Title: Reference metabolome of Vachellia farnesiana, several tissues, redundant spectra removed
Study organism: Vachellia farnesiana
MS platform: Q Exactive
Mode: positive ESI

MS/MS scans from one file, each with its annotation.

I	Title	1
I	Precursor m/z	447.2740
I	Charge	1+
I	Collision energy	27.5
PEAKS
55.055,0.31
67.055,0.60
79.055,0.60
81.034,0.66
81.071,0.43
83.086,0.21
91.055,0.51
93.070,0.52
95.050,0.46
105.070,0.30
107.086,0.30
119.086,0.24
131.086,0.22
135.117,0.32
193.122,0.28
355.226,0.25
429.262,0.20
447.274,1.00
The ion is C26H39O6+. Confidence 0.99.

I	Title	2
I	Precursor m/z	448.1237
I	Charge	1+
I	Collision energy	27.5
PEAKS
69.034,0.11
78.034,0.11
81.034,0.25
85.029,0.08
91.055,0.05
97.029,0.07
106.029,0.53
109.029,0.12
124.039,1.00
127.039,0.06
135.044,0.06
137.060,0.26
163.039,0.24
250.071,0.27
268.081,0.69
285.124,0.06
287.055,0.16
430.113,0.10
The ion is C21H22NO10+. Confidence 1.00.

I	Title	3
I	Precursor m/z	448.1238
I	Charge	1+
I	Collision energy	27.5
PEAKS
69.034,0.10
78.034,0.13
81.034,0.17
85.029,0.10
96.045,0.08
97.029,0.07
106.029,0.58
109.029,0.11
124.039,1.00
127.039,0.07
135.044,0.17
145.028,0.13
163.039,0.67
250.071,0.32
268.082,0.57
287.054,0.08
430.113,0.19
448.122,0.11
The ion is C21H22NO10+. Confidence 1.00.

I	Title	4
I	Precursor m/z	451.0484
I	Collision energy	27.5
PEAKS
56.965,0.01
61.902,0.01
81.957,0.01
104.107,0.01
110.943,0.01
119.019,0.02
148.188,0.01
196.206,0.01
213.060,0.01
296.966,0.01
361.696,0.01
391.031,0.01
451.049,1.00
No confident match or formula.

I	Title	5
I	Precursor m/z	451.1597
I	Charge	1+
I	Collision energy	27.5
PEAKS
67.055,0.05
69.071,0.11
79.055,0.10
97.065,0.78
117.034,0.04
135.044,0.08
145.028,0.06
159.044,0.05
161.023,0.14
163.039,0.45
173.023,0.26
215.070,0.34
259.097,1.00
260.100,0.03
Tentative composition C22H27O10+. Confidence 0.82.

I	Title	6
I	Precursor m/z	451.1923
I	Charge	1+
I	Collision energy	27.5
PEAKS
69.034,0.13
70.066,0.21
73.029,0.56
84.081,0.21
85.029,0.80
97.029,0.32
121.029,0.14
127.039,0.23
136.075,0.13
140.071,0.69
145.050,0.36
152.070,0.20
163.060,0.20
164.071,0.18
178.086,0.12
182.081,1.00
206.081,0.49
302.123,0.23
C18H31N2O11+; most likely C18H27NO11 as [M+NH4]+. No structure assigned. Confidence 0.94.

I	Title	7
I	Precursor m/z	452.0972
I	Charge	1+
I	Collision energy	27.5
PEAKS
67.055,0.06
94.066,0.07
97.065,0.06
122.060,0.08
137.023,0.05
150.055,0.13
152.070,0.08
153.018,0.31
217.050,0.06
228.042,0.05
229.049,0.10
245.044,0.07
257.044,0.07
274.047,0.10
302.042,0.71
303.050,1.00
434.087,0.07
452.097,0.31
Tentative composition C23H18NO9+. Confidence 0.80.

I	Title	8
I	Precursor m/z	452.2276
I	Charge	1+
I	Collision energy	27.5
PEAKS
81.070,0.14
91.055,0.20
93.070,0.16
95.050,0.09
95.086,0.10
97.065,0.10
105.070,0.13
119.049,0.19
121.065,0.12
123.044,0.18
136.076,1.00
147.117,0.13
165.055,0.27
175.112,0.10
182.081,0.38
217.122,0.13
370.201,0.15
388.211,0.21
C23H34NO8+; most likely C23H33NO8 as [M+H]+. No structure assigned. Likely class: Carboxylic acids and derivatives. Confidence 0.93.

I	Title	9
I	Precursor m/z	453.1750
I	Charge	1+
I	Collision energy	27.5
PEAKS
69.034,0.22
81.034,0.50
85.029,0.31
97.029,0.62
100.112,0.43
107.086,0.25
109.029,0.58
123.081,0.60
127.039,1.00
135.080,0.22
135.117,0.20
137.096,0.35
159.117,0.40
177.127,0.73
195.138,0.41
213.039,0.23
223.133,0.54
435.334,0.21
The ion is C22H29O10+. Confidence 0.92.

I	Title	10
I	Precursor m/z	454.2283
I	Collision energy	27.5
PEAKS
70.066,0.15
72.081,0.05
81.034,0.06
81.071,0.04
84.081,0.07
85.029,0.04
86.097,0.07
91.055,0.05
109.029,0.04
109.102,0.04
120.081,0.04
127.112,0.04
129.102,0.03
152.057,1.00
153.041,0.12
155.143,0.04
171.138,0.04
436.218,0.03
Unknown.

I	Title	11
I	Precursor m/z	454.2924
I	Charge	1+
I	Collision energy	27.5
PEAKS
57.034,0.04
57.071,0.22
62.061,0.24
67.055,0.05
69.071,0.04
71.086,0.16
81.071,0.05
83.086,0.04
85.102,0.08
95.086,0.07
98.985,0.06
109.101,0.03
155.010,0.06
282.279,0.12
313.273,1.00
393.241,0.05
Level 3: LPE 16:0 | C21H44NO7P | [M+H]+.

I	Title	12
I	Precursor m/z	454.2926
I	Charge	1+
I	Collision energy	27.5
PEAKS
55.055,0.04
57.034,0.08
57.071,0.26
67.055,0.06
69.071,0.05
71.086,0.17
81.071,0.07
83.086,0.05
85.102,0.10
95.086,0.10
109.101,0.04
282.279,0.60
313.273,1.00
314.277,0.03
lysophosphatidylethanolamine; LPE 16:0; C21H44NO7P; [M+H]+.

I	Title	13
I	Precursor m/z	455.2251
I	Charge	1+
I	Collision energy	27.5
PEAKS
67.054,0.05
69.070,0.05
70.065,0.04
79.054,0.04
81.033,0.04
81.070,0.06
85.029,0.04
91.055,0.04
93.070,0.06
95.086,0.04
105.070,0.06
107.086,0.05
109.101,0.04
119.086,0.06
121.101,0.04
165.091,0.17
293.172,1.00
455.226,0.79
C21H36NaO9+; most likely C21H36O9 as [M+Na]+. No structure assigned. Confidence 0.93.

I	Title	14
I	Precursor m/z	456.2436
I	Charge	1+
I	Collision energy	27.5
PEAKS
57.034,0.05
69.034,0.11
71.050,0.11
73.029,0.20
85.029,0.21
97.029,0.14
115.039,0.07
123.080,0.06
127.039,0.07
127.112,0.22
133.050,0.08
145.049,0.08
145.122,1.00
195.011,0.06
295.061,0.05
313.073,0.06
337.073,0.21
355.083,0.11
C19H38NO11+; most likely C19H34O11 as [M+NH4]+. No structure assigned. Likely class: Fatty Acyls. Confidence 0.96.

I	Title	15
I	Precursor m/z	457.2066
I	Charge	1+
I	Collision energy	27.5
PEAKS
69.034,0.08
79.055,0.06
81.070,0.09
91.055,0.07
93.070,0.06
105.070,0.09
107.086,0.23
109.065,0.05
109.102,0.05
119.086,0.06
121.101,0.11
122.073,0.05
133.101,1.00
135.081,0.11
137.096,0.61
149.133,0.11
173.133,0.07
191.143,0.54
The ion is C22H33O10+. Likely class: Fatty Acyls. Confidence 0.98.

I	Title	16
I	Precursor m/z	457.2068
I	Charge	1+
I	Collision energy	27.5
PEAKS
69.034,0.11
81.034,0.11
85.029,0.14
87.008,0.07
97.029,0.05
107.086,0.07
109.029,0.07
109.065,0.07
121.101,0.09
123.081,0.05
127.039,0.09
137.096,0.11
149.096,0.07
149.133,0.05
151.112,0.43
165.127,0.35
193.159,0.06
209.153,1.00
The ion is C22H33O10+. Likely class: Fatty Acyls. Confidence 0.99.

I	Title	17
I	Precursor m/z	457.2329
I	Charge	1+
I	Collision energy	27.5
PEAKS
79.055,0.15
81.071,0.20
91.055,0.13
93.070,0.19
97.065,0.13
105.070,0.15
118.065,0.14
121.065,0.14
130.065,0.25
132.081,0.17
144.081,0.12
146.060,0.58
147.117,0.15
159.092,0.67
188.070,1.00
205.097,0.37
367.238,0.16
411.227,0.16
C25H33N2O6+; most likely C25H32N2O6 as [M+H]+. No structure assigned. Likely class: Carboxylic acids and derivatives. Confidence 0.84.

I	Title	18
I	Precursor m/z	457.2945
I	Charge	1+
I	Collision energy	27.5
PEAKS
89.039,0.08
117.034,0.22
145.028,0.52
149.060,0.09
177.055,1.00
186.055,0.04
Tentative composition C28H41O5+. Confidence 0.81.

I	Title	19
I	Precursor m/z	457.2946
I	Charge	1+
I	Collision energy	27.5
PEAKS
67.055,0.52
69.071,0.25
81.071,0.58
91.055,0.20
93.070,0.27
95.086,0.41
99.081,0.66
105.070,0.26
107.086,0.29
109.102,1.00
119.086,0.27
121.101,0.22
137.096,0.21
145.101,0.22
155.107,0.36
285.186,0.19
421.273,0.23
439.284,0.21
The ion is C28H41O5+. Likely class: Steroids and steroid derivatives. Confidence 1.00.

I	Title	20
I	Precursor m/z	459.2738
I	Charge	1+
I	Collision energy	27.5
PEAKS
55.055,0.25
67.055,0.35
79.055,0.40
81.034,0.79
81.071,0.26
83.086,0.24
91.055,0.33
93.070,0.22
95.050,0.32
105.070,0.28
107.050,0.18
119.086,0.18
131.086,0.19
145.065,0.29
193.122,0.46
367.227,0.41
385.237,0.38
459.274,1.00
The ion is C27H39O6+. Confidence 0.96.

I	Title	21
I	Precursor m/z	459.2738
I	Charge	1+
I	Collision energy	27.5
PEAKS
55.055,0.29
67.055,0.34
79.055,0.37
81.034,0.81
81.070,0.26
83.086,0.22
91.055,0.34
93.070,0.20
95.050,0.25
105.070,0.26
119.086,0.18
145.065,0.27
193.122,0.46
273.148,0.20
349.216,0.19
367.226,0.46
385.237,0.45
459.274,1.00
The ion is C27H39O6+. Confidence 0.96.

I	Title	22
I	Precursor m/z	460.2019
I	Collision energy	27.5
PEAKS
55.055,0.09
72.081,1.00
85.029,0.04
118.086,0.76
Unknown.

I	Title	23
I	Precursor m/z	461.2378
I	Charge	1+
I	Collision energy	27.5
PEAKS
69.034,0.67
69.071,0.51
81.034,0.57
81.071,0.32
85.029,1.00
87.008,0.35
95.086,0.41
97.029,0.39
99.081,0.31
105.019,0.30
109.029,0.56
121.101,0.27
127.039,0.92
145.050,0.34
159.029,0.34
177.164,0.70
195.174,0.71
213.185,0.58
The ion is C22H37O10+. Confidence 0.99.

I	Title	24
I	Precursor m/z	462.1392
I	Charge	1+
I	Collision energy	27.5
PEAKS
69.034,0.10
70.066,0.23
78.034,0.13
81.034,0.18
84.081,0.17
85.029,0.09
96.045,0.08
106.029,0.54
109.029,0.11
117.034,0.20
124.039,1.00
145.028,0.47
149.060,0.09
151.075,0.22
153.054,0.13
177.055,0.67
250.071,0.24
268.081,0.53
The ion is C22H24NO10+. Confidence 0.94.

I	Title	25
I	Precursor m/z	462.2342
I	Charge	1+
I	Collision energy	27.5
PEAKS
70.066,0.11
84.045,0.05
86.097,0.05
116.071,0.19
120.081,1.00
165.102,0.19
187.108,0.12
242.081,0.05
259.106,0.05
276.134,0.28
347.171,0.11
C22H32N5O6+; most likely C22H31N5O6 as [M+H]+. No structure assigned. Likely class: Polypeptides. Confidence 1.00.
Possible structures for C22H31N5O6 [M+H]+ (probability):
CC(NC(=O)C(CCC(N)=O)NC(=O)C(N)Cc1ccccc1)C(=O)N1CCCC1C(=O)O (in silico): 24%
none of these: 76%

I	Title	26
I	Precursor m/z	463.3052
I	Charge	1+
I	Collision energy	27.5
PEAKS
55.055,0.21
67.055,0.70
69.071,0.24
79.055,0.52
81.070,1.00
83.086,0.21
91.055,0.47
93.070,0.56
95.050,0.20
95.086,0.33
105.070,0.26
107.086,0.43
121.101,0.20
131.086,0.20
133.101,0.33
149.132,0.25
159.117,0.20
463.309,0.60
The ion is C27H43O6+. Confidence 0.95.

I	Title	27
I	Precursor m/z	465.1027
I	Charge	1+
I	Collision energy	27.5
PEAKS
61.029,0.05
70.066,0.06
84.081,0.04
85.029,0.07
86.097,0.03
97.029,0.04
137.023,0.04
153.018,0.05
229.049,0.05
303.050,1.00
[M+H]+, C21H20O12, O=c1c(OC2OC(CO)C(O)C(O)C2O)c(-c2ccc(O)c(O)c2)oc2cc(O)cc(O)c12, Hyperoside [level 2] Alternative with the same formula: Isoquercitroside (O=c1c(OC2OC(C(O)CO)C(O)C2O)c(-c2ccc(O)c(O)c2)oc2cc(O)cc(O)c12). Compound class: Phenylpropanoids and polyketides / Flavonoids.

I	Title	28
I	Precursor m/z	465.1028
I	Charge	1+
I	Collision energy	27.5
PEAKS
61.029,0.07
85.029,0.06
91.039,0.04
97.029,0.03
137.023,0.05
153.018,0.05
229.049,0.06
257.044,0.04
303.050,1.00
Level 2: Hyperoside | C21H20O12 | [M+H]+ | O=c1c(OC2OC(CO)C(O)C(O)C2O)c(-c2ccc(O)c(O)c2)oc2cc(O)cc(O)c12 Could also be Isoquercitroside (O=c1c(OC2OC(C(O)CO)C(O)C2O)c(-c2ccc(O)c(O)c2)oc2cc(O)cc(O)c12). Belongs to Phenylpropanoids and polyketides > Flavonoids.

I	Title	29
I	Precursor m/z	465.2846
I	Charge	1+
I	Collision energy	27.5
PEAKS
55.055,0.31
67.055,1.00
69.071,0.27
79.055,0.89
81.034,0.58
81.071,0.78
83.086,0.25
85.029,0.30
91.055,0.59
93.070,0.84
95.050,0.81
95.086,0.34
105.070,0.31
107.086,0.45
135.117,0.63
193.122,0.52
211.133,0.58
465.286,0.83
The ion is C26H41O7+. Confidence 0.96.
